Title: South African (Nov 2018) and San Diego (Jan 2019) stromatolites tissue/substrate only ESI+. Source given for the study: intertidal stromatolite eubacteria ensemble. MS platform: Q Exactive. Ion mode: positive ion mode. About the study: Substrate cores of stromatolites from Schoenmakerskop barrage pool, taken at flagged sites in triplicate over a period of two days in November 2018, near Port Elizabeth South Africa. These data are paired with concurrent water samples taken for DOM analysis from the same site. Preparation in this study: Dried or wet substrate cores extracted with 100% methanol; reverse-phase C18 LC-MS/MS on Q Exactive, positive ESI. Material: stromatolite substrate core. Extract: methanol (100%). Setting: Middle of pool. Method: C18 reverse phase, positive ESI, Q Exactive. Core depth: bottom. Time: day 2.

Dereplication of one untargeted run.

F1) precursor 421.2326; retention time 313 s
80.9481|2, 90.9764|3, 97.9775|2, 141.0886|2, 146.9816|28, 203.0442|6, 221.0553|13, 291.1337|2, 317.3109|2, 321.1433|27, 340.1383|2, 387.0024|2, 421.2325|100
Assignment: Composition C18H39NaO7P+; not identified further. Likely class: Organic phosphoric acids and derivatives. (p = 1.00).
Annotated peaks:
141.0886: C6H14NaO2+
146.9816: C2H5NaO4P+
203.0442: C6H13NaO4P+
221.0553: C6H15NaO5P+
291.1337: C11H25NaO5P+
321.1433: C12H27NaO6P+
421.2325: precursor

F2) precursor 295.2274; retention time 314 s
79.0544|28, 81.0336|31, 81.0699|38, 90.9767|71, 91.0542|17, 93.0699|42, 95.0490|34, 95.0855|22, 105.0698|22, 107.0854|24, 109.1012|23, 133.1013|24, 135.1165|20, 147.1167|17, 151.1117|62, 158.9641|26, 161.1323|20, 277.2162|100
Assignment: Composition C18H31O3+; not identified further. (p = 1.00).
Annotated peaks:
79.0544: C6H7+
81.0336: C5H5O+
81.0699: C6H9+
91.0542: C7H7+
93.0699: C7H9+
95.0490: C6H7O+
95.0855: C7H11+
105.0698: C8H9+
107.0854: C8H11+
109.1012: C8H13+
133.1013: C10H13+
135.1165: C10H15+
147.1167: C11H15+
151.1117: C10H15O+
161.1323: C12H17+
277.2162: C18H29O2+ (loss of H2O)

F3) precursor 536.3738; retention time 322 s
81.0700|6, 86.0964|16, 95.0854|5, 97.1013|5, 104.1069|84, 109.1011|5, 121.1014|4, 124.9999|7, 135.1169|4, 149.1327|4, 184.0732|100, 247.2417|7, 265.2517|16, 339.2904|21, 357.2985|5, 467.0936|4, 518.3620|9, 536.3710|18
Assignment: Level 4: C34H50NO4+.
Annotated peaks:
81.0700: C6H9+
86.0964: C5H12N+
95.0854: C7H11+
97.1013: C7H13+
104.1069: C5H14NO+
109.1011: C8H13+
121.1014: C9H13+
135.1169: C10H15+
184.0732: C9H12O4+•
247.2417: C18H31+
265.2517: C18H33O+
339.2904: C21H39O3+
518.3620: C34H48NO3+ (loss of H2O)
536.3710: precursor

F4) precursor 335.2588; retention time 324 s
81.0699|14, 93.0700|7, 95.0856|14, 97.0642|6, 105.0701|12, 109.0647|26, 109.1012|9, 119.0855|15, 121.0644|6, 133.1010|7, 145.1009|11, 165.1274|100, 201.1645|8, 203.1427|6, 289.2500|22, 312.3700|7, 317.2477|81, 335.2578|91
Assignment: Composition C21H35O3+; not identified further. (p = 0.99).
Annotated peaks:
81.0699: C6H9+
93.0700: C7H9+
95.0856: C7H11+
97.0642: C6H9O+
105.0701: C8H9+
109.0647: C7H9O+
109.1012: C8H13+
119.0855: C9H11+
121.0644: C8H9O+
133.1010: C10H13+
145.1009: C11H13+
165.1274: C11H17O+
201.1645: C15H21+
203.1427: C14H19O+
317.2477: C21H33O2+ (loss of H2O)
335.2578: precursor

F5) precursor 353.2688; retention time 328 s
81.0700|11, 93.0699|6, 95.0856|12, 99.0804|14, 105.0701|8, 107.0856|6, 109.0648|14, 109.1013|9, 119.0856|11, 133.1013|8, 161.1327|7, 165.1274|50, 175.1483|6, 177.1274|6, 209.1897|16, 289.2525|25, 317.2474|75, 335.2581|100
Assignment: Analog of FA 18:2;O; mass difference +56.0262, +C3H4O. Likely C21H36O4, observed as [M+H]+. The formula is firmer than the structure.
Annotated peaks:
81.0700: C6H9+
93.0699: C7H9+
95.0856: C7H11+
99.0804: C6H11O+
105.0701: C8H9+
107.0856: C8H11+
109.1013: C8H13+
119.0856: C9H11+
133.1013: C10H13+
161.1327: C12H17+
165.1274: C11H17O+
175.1483: C13H19+
177.1274: C12H17O+
289.2525: C20H33O+ (loss of CH2O2 + H2O)
317.2474: C21H33O2+ (loss of 2 H2O)
335.2581: C21H35O3+ (loss of H2O)

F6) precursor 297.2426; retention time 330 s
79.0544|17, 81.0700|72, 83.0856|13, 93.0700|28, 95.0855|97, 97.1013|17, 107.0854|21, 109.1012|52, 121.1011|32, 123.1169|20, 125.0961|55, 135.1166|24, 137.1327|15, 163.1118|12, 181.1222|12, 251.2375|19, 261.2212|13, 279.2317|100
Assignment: Composition C18H33O3+; not identified further. (p = 1.00).
Annotated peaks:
79.0544: C6H7+
81.0700: C6H9+
83.0856: C6H11+
93.0700: C7H9+
95.0855: C7H11+
97.1013: C7H13+
107.0854: C8H11+
109.1012: C8H13+
121.1011: C9H13+
123.1169: C9H15+
125.0961: C8H13O+
135.1166: C10H15+
137.1327: C10H17+
163.1118: C11H15O+
181.1222: C11H17O2+
251.2375: C17H31O+ (loss of CH2O2)
261.2212: C18H29O+ (loss of 2 H2O)
279.2317: C18H31O2+ (loss of H2O)

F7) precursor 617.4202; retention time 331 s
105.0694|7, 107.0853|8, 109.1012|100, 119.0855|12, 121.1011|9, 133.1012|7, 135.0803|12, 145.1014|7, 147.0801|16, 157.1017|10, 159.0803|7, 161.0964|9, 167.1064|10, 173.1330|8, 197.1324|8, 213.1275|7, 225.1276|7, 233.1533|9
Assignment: Likely formula C40H56O5 ([M+H]+, ion C40H57O5+). (p = 0.96).
Possible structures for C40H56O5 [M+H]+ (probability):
Fucoxanthinol, CC(C=C=C1C(C)(C)CC(O)CC1(C)O)=CC=CC(C)=CC=CC=C(C)C=CC=C(C)C(=O)CC12OC1(C)CC(O)CC2(C)C: 0.44
Allenicmytiloxanthin, CC(C=C=C1C(C)(C)CC(O)CC1(C)O)=CC=CC(C)=CC=CC=C(C)C=CC=C(C)C(O)=CC(=O)C1(C)CC(O)CC1(C)C: 0.05
CC(C=CC=C(C)C=CC12OC1(C)CC(O)CC2(C)C)=CC=CC=C(C)C=CC=C(C=C=C1C(C)(C)CC(O)CC1(C)O)CO: 0.05
something else: 0.46
Annotated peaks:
105.0694: C8H9+
107.0853: C8H11+
109.1012: C8H13+
119.0855: C9H11+
121.1011: C9H13+
133.1012: C10H13+
135.0803: C9H11O+
145.1014: C11H13+
147.0801: C10H11O+
157.1017: C12H13+
159.0803: C11H11O+
161.0964: C11H13O+
167.1064: C10H15O2+
173.1330: C13H17+
197.1324: C15H17+
213.1275: C15H17O+
225.1276: C16H17O+
233.1533: C15H21O2+

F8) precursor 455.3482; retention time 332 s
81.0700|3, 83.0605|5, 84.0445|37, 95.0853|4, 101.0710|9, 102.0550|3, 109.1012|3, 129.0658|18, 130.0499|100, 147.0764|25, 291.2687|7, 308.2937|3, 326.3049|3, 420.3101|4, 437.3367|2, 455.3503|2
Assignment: Likely formula C25H46N2O5 ([M+H]+, ion C25H47N2O5+). (p = 0.92).
Annotated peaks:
83.0605: C4H7N2+
84.0445: C4H6NO+
95.0853: C7H11+
101.0710: C4H9N2O+
129.0658: C5H9N2O2+
130.0499: C5H8NO3+
147.0764: C5H11N2O3+
291.2687: C20H35O+
455.3503: precursor

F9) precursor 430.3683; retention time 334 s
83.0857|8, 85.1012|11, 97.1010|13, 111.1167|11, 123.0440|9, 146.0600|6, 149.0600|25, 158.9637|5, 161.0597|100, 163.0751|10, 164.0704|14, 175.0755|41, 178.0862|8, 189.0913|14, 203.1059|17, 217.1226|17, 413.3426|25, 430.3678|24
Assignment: Composition C28H48NO2+; not identified further. Likely class: Prenol lipids. (p = 0.99).
Annotated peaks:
83.0857: C6H11+
85.1012: C6H13+
97.1010: C7H13+
111.1167: C8H15+
123.0440: C7H7O2+
146.0600: C9H8NO+
149.0600: C9H9O2+
161.0597: C10H9O2+
163.0751: C10H11O2+
164.0704: C9H10NO2+
175.0755: C11H11O2+
178.0862: C10H12NO2+
189.0913: C12H13O2+
203.1059: C13H15O2+
217.1226: C14H17O2+
413.3426: C28H45O2+ (loss of NH3)
430.3678: precursor

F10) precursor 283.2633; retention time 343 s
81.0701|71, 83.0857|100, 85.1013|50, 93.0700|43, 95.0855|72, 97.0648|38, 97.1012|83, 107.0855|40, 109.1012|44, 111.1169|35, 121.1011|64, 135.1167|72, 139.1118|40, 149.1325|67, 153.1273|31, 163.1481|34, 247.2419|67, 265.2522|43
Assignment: Composition C18H35O2+; not identified further. (p = 1.00).
Annotated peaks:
81.0701: C6H9+
83.0857: C6H11+
85.1013: C6H13+
93.0700: C7H9+
95.0855: C7H11+
97.0648: C6H9O+
97.1012: C7H13+
107.0855: C8H11+
109.1012: C8H13+
111.1169: C8H15+
121.1011: C9H13+
135.1167: C10H15+
139.1118: C9H15O+
149.1325: C11H17+
153.1273: C10H17O+
247.2419: C18H31+ (loss of 2 H2O)
265.2522: C18H33O+ (loss of H2O)

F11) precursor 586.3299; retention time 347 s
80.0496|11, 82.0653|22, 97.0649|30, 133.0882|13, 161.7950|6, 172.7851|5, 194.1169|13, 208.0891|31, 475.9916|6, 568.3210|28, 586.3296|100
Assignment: Best formula C33H40FN7O2 as [M+H]+; not identified further.
Annotated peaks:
82.0653: C5H8N+
97.0649: C6H9O+
568.3210: C33H39FN7O+ (loss of H2O)
586.3296: precursor

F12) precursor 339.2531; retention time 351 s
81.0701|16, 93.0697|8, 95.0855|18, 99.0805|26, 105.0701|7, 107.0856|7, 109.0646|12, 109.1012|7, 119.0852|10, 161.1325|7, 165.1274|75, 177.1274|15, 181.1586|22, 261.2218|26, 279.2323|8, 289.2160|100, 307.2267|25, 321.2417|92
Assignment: Likely formula C20H34O4 ([M+H]+, ion C20H35O4+). (p = 0.98).
Annotated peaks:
81.0701: C6H9+
93.0697: C7H9+
95.0855: C7H11+
99.0805: C6H11O+
105.0701: C8H9+
107.0856: C8H11+
109.0646: C7H9O+
109.1012: C8H13+
119.0852: C9H11+
161.1325: C12H17+
165.1274: C11H17O+
177.1274: C12H17O+
181.1586: C12H21O+
261.2218: C18H29O+ (loss of C2H6O3)
279.2323: C18H31O2+ (loss of C2H4O2)
289.2160: C19H29O2+ (loss of CH6O2)
307.2267: C19H31O3+ (loss of CH4O)
321.2417: C20H33O3+ (loss of H2O)

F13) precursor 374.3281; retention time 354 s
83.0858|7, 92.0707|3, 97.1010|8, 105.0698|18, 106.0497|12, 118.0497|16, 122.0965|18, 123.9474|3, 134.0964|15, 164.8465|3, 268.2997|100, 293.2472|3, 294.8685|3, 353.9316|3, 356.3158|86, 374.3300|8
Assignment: Likely formula C21H43NO4 ([M+H]+, ion C21H44NO4+). (p = 0.96).
Annotated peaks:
83.0858: C6H11+
97.1010: C7H13+
105.0698: C8H9+
106.0497: C3H8NO3+
118.0497: C4H8NO3+
122.0965: C8H12N+
134.0964: C9H12N+
268.2997: C18H38N+
356.3158: C21H42NO3+ (loss of H2O)
374.3300: precursor

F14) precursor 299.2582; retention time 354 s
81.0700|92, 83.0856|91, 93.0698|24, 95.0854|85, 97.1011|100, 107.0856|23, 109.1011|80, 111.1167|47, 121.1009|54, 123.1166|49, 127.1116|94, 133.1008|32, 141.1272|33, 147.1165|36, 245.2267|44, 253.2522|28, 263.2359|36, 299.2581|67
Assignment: Composition C18H35O3+; not identified further. (p = 1.00).
Annotated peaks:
81.0700: C6H9+
83.0856: C6H11+
93.0698: C7H9+
95.0854: C7H11+
97.1011: C7H13+
107.0856: C8H11+
109.1011: C8H13+
111.1167: C8H15+
121.1009: C9H13+
123.1166: C9H15+
127.1116: C8H15O+
133.1008: C10H13+
141.1272: C9H17O+
147.1165: C11H15+
245.2267: C18H29+ (loss of 3 H2O)
253.2522: C17H33O+ (loss of CH2O2)
263.2359: C18H31O+ (loss of 2 H2O)
299.2581: precursor

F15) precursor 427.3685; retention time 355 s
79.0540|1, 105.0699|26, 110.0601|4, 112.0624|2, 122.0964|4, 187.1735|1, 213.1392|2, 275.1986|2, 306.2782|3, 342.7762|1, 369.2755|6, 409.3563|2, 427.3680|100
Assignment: Ion formula probably C28H47N2O+. (p = 0.78).
Annotated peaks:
79.0540: C6H7+
105.0699: C8H9+
110.0601: C6H8NO+
122.0964: C8H12N+
213.1392: C14H17N2+
306.2782: C20H36NO+
409.3563: C28H45N2+ (loss of H2O)
427.3680: precursor

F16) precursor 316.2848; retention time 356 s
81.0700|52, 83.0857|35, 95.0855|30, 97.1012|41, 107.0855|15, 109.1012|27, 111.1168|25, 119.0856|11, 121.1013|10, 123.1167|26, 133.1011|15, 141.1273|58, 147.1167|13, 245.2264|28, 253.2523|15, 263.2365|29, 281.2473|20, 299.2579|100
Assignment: Composition C18H38NO3+; not identified further. Likely class: Fatty Acyls. (p = 1.00).
Annotated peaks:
81.0700: C6H9+
83.0857: C6H11+
95.0855: C7H11+
97.1012: C7H13+
107.0855: C8H11+
109.1012: C8H13+
111.1168: C8H15+
119.0856: C9H11+
121.1013: C9H13+
123.1167: C9H15+
133.1011: C10H13+
141.1273: C9H17O+
147.1167: C11H15+
245.2264: C18H29+ (loss of H9NO3)
253.2523: C17H33O+ (loss of CH5NO2)
263.2365: C18H31O+ (loss of 2 H2O + NH3)
281.2473: C18H33O2+ (loss of H2O + NH3)
299.2579: C18H35O3+ (loss of NH3)

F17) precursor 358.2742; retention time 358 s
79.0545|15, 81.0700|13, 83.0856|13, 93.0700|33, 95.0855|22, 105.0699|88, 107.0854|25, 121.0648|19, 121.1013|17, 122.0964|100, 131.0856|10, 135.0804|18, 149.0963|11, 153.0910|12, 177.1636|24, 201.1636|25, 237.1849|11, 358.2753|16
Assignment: Likely formula C23H35NO2 ([M+H]+, ion C23H36NO2+). (p = 0.86).
Annotated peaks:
79.0545: C6H7+
81.0700: C6H9+
83.0856: C6H11+
93.0700: C7H9+
95.0855: C7H11+
105.0699: C8H9+
107.0854: C8H11+
121.0648: C8H9O+
121.1013: C9H13+
122.0964: C8H12N+
131.0856: C10H11+
135.0804: C9H11O+
149.0963: C10H13O+
153.0910: C9H13O2+
177.1636: C13H21+
201.1636: C15H21+
237.1849: C15H25O2+
358.2753: precursor

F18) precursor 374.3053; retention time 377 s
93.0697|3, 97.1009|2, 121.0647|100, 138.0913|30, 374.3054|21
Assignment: Composition C24H40NO2+; not identified further. (p = 1.00).
Annotated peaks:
121.0647: C8H9O+
138.0913: C8H12NO+
374.3054: precursor

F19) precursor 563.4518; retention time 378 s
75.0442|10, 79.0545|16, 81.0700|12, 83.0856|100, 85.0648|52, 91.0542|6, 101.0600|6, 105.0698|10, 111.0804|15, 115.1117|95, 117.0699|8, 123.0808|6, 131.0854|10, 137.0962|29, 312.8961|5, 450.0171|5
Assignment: C31H63O8+ fits the precursor and fragments; [M+H]+ of C31H62O8. Structure not assigned.
Annotated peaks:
75.0442: C3H7O2+
79.0545: C6H7+
81.0700: C6H9+
83.0856: C6H11+
85.0648: C5H9O+
91.0542: C7H7+
101.0600: C5H9O2+
105.0698: C8H9+
111.0804: C7H11O+
115.1117: C7H15O+
117.0699: C9H9+
123.0808: C8H11O+
131.0854: C10H11+
137.0962: C9H13O+

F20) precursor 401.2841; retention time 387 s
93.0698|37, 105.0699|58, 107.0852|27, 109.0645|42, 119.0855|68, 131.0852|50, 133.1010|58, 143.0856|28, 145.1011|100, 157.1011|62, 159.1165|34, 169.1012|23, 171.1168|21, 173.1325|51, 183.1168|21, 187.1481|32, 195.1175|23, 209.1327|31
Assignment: The ion is best explained as C29H37O+.
Annotated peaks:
93.0698: C7H9+
105.0699: C8H9+
107.0852: C8H11+
109.0645: C7H9O+
119.0855: C9H11+
131.0852: C10H11+
133.1010: C10H13+
143.0856: C11H11+
145.1011: C11H13+
157.1011: C12H13+
159.1165: C12H15+
169.1012: C13H13+
171.1168: C13H15+
173.1325: C13H17+
183.1168: C14H15+
187.1481: C14H19+
195.1175: C15H15+
209.1327: C16H17+
